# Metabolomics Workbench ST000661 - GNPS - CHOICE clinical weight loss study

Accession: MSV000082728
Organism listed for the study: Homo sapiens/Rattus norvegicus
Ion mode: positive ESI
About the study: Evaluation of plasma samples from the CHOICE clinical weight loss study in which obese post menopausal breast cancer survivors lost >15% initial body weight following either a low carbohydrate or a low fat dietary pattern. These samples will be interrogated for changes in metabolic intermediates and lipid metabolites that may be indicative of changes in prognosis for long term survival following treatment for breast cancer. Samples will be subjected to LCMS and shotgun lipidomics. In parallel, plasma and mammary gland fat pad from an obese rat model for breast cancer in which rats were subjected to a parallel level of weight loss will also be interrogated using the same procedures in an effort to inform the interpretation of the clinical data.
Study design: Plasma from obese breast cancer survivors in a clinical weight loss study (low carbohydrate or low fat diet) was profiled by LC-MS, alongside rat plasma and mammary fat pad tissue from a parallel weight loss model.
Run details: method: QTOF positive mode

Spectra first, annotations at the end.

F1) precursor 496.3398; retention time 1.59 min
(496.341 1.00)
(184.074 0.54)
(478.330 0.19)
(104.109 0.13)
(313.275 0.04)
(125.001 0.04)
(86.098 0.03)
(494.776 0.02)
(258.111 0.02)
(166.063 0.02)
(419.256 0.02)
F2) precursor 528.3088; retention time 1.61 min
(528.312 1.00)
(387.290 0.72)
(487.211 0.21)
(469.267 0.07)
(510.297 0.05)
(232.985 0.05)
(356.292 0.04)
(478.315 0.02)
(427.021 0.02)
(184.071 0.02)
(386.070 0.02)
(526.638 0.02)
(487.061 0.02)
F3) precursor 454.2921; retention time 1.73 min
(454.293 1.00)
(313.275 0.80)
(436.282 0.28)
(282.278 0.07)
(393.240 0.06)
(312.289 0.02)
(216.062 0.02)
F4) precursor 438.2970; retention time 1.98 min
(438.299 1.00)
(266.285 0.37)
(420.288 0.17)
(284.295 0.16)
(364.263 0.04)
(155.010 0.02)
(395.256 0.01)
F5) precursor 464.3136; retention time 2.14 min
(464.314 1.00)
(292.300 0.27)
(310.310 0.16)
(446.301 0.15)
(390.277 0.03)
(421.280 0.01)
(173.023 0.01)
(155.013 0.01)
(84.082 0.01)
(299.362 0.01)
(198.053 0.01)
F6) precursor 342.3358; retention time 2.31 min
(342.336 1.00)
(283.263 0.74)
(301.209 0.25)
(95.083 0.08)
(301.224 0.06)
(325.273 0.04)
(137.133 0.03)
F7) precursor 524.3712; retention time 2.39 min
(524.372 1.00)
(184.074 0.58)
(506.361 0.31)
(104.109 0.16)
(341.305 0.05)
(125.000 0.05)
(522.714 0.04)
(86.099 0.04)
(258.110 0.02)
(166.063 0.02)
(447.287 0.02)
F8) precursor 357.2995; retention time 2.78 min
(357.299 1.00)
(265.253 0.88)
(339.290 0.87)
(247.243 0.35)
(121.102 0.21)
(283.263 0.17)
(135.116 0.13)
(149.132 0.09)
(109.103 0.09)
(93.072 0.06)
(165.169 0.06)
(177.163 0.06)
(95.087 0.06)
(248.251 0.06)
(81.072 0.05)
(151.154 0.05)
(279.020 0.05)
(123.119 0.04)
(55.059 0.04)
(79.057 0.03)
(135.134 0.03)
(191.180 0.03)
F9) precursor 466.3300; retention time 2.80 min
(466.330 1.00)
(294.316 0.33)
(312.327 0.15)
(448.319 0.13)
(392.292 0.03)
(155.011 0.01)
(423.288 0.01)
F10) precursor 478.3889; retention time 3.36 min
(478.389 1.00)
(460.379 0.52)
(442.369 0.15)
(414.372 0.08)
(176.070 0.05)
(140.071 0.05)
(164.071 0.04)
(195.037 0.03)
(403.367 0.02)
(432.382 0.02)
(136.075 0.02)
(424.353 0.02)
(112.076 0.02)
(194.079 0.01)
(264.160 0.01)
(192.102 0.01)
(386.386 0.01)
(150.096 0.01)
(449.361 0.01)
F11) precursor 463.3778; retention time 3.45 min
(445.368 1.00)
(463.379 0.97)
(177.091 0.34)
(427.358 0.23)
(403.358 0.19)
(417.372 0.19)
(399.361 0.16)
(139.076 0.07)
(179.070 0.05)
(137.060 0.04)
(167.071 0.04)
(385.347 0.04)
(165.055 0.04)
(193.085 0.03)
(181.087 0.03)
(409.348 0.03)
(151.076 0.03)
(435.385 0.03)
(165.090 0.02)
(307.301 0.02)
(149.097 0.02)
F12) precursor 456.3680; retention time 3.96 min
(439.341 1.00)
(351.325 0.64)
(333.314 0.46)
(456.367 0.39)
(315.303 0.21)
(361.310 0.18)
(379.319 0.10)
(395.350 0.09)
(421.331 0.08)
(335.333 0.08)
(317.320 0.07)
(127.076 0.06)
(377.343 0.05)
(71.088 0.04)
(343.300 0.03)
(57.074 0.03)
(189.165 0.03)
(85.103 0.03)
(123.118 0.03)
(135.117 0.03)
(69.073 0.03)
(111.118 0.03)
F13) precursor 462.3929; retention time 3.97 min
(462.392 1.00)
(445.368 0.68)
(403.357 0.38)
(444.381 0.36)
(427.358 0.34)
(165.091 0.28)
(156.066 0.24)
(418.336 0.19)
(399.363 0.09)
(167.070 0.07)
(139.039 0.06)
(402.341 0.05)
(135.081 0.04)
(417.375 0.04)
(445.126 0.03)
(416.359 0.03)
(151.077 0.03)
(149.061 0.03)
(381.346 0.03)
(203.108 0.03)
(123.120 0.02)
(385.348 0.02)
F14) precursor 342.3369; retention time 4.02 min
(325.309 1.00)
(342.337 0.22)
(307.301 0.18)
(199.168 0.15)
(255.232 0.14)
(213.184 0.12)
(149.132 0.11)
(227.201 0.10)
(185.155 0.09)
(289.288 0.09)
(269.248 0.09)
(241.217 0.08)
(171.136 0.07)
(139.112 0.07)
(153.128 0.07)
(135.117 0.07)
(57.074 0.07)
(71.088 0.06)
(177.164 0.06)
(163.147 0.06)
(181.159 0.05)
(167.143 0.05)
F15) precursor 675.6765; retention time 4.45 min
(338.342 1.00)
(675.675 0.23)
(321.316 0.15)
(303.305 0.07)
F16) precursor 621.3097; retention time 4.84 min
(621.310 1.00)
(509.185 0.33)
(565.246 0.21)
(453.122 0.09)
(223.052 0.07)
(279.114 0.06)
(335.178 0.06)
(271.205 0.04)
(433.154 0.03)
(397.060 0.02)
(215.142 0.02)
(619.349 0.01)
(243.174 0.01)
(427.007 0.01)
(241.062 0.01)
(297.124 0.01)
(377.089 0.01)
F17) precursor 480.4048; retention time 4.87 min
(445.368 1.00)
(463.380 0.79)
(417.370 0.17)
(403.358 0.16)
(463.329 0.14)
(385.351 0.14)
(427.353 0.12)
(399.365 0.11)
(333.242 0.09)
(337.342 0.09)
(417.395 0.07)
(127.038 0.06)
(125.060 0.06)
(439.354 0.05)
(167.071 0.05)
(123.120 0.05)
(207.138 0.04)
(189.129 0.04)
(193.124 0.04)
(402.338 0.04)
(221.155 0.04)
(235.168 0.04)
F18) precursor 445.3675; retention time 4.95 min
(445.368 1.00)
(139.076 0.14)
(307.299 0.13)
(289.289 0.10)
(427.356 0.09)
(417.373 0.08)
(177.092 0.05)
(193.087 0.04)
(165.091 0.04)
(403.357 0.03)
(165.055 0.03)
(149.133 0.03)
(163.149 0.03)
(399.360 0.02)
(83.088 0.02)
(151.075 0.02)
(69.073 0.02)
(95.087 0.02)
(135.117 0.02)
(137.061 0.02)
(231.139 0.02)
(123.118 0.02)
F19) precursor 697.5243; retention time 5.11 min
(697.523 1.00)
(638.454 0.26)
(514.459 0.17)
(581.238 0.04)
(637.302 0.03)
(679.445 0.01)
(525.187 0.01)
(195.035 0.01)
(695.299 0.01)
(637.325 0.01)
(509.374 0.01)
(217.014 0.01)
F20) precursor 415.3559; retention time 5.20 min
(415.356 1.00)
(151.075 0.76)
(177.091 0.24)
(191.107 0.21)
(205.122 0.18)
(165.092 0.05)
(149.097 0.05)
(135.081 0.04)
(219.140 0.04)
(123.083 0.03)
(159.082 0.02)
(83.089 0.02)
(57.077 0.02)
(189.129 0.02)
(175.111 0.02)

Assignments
F1 (496.3398): LPC 16:0, C24H50NO7P, [M+H]+ (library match).
Peak assignments: 125.001 = C2H6O4P+; 166.063 = C5H13NO3P+; 184.074 = C5H15NO4P+; 258.111 = C8H21NO6P+; 313.275 = C19H37O3+; 419.256 = C21H40O6P+ (C3H11NO lost); 478.330 = C24H49NO6P+ (H2O lost); 496.341 = precursor
F2 (528.3088): LPE 22:5, C27H46NO7P, [M+H]+; lysophosphatidylethanolamine by its class-specific fragments. Double-bond position and branching are not determined.
Peak assignments: 232.985 = C7H6O7P+; 387.290 = C25H39O3+; 510.297 = C27H45NO6P+ (H2O lost); 528.312 = precursor
F3 (454.2921): LPE 16:0, C21H44NO7P, [M+H]+; lysophosphatidylethanolamine by its class-specific fragments.
Peak assignments: 282.278 = C18H36NO+; 313.275 = C19H37O3+; 393.240 = C19H38O6P+ (C2H7NO lost); 436.282 = C21H43NO6P+ (H2O lost); 454.293 = precursor
F4 (438.2970): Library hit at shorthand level: LPE O-16:1 | C21H44NO6P | [M+H]+.
Peak assignments: 155.010 = C3H8O5P+; 266.285 = C18H36N+; 284.295 = C18H38NO+; 364.263 = C18H39NO4P+ (C3H6O2 lost); 420.288 = C21H43NO5P+ (H2O lost); 438.299 = precursor
F5 (464.3136): Lipid LPE O-18:2 (C23H46NO6P, [M+H]+); chains and positions are not fixed.
Peak assignments: 292.300 = C20H38N+; 310.310 = C20H40NO+; 390.277 = C20H41NO4P+ (C3H6O2 lost); 464.314 = precursor
F6 (342.3358): Ion formula C21H44NO2+; adduct and structure open. Estimated probability 0.98.
Peak assignments: 283.263 = C18H35O2+ (C3H9N lost); 342.336 = precursor
F7 (524.3712): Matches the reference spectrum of LPC 18:0: C26H54NO7P, ion [M+H]+.
Peak assignments: 125.000 = C2H6O4P+; 166.063 = C5H13NO3P+; 184.074 = C5H15NO4P+; 258.110 = C8H21NO6P+; 341.305 = C21H41O3+; 447.287 = C23H44O6P+ (C3H11NO lost); 506.361 = C26H53NO6P+ (H2O lost); 524.372 = precursor
F8 (357.2995): C21H41O4+; most likely C21H40O4 as [M+H]+. No structure assigned. Estimated probability 0.96.
Peak assignments: 135.116 = C10H15+; 177.163 = C13H21+; 247.243 = C18H31+; 265.253 = C18H33O+ (C3H8O3 lost); 283.263 = C18H35O2+ (C3H6O2 lost); 339.290 = C21H39O3+ (H2O lost); 357.299 = precursor
F9 (466.3300): C23H49NO6P+; most likely C23H48NO6P as [M+H]+. No structure assigned.
Peak assignments: 155.011 = C3H8O5P+; 294.316 = C20H40N+; 312.327 = C20H42NO+; 392.292 = C20H43NO4P+ (C3H6O2 lost); 423.288 = C21H44O6P+ (C2H5N lost); 448.319 = C23H47NO5P+ (H2O lost); 466.330 = precursor
F10 (478.3889): Ion formula C29H52NO4+; adduct and structure open. Estimated probability 0.99.
Peak assignments: 140.071 = C7H10NO2+; 164.071 = C9H10NO2+; 176.070 = C10H10NO2+; 432.382 = C28H50NO2+ (CH2O2 lost); 442.369 = C29H48NO2+ (2 H2O lost); 460.379 = C29H50NO3+ (H2O lost); 478.389 = precursor
F11 (463.3778): Ion formula C29H51O4+; adduct and structure open.
Peak assignments: 137.060 = C8H9O2+; 139.076 = C8H11O2+; 167.071 = C9H11O3+; 177.091 = C11H13O2+; 179.070 = C10H11O3+; 399.361 = C28H47O+ (CH2O2 + H2O lost); 403.358 = C27H47O2+ (C2H4O2 lost); 417.372 = C28H49O2+ (CH2O2 lost); 427.358 = C29H47O2+ (2 H2O lost); 445.368 = C29H49O3+ (H2O lost); 463.379 = precursor
F12 (456.3680): C26H50NO5+; most likely C26H46O5 as [M+NH4]+. No structure assigned. Estimated probability 0.99.
Possible structures for C26H46O5 [M+NH4]+ (probability): CCCCCCCCCCCCCCCCCC=C1CC(CO)(COC(C)=O)OC1=O (46%); something else (54%)
Peak assignments: 127.076 = C7H11O2+; 317.320 = C23H41+; 333.314 = C23H41O+; 335.333 = C23H43O+; 351.325 = C23H43O2+; 361.310 = C24H41O2+ (C2H9NO3 lost); 377.343 = C25H45O2+ (CH5NO3 lost); 395.350 = C25H47O3+ (CH3NO2 lost); 421.331 = C26H45O4+ (H2O + NH3 lost); 439.341 = C26H47O5+ (NH3 lost); 456.367 = precursor
F13 (462.3929): Ion formula C29H52NO3+; adduct and structure open.
Peak assignments: 135.081 = C9H11O+; 139.039 = C7H7O3+; 156.066 = C7H10NO3+; 165.091 = C10H13O2+; 167.070 = C9H11O3+; 203.108 = C13H15O2+; 399.363 = C28H47O+ (CH5NO2 lost); 403.357 = C27H47O2+ (C2H5NO lost); 417.375 = C28H49O2+ (CH3NO lost); 427.358 = C29H47O2+ (H2O + NH3 lost); 445.368 = C29H49O3+ (NH3 lost); 462.392 = precursor
F14 (342.3369): Ion formula C21H44NO2+; adduct and structure open.
Possible structures for C21H40O2 [M+NH4]+ (probability): 10-[(1R,2S)-2-octylcyclopropyl]decanoic acid, CCCCCCCCC1CC1CCCCCCCCCC(=O)O (10%); something else (90%)
Peak assignments: 135.117 = C10H15+; 139.112 = C9H15O+; 149.132 = C11H17+; 153.128 = C10H17O+; 167.143 = C11H19O+; 177.164 = C13H21+; 181.159 = C12H21O+; 185.155 = C11H21O2+; 227.201 = C14H27O2+; 241.217 = C15H29O2+; 255.232 = C16H31O2+ (C5H13N lost); 269.248 = C17H33O2+ (C4H11N lost); 307.301 = C21H39O+ (H2O + NH3 lost); 325.309 = C21H41O2+ (NH3 lost); 342.337 = precursor
F15 (675.6765): Ion formula C44H87N2O2+; adduct and structure open. Estimated probability 0.98.
Peak assignments: 303.305 = C22H39+; 321.316 = C22H41O+; 338.342 = C22H44NO+; 675.675 = precursor
F16 (621.3097): C33H51O7P2+; most likely C33H50O7P2 as [M+H]+. No structure assigned. Estimated probability 0.94.
Possible structures for C33H50O7P2 [M+H]+ (probability): CC(C)(C)c1ccc(OP2OCC3(CO2)COP(=O)(Oc2ccc(C(C)(C)C)cc2C(C)(C)C)OC3)c(C(C)(C)C)c1 (30%); CC(C)(C)c1ccc(OP2(=O)OCC3(CO2)COP(=O)(c2ccc(C(C)(C)C)cc2C(C)(C)C)OC3)c(C(C)(C)C)c1 (in silico) (4%); something else (66%)
Peak assignments: 215.142 = C15H19O+; 223.052 = C11H12O3P+; 271.205 = C19H27O+; 335.178 = C19H28O3P+; 397.060 = C17H19O7P2+; 433.154 = C19H31O7P2+; 453.122 = C21H27O7P2+; 509.185 = C25H35O7P2+; 565.246 = C29H43O7P2+ (C4H8 lost); 621.310 = precursor
F17 (480.4048): C29H54NO4+; most likely C29H50O4 as [M+NH4]+. No structure assigned.
Possible structures for C29H50O4 [M+NH4]+ (probability): Alpha-Tocospiro A, CC(=O)C1(O)C(C)=C(C)C(=O)C12CCC(C)(CCCC(C)CCCC(C)CCCC(C)C)O2 (11%); CC(=O)C12OC(C)(CCCC(C)CCCC(C)CCCC(C)C)CCC1(O)C(=O)C(C)=C2C (7%); something else (82%)
Peak assignments: 125.060 = C7H9O2+; 167.071 = C9H11O3+; 207.138 = C13H19O2+; 399.365 = C28H47O+ (CH7NO3 lost); 403.358 = C27H47O2+ (C2H7NO2 lost); 445.368 = C29H49O3+ (H2O + NH3 lost); 463.380 = C29H51O4+ (NH3 lost)
F18 (445.3675): Ion formula C29H49O3+; adduct and structure open. Estimated probability 0.98.
Peak assignments: 123.118 = C9H15+; 135.117 = C10H15+; 139.076 = C8H11O2+; 149.133 = C11H17+; 151.075 = C9H11O2+; 163.149 = C12H19+; 165.055 = C9H9O3+; 165.091 = C10H13O2+; 177.092 = C11H13O2+; 193.087 = C11H13O3+; 231.139 = C15H19O2+; 289.289 = C21H37+; 307.299 = C21H39O+; 403.357 = C27H47O2+ (C2H2O lost); 417.373 = C28H49O2+ (CO lost); 427.356 = C29H47O2+ (H2O lost); 445.368 = precursor
F19 (697.5243): Lipid SM 32:1;O2 (C37H75N2O6P, [M+Na]+); chains and positions are not fixed.
Peak assignments: 514.459 = C32H61NNaO2+; 638.454 = C34H66NNaO6P+ (C3H9N lost); 697.523 = precursor
F20 (415.3559): Ion formula C28H47O2+; adduct and structure open. Estimated probability 0.99.
Peak assignments: 135.081 = C9H11O+; 149.097 = C10H13O+; 151.075 = C9H11O2+; 165.092 = C10H13O2+; 177.091 = C11H13O2+; 191.107 = C12H15O2+; 205.122 = C13H17O2+; 415.356 = precursor
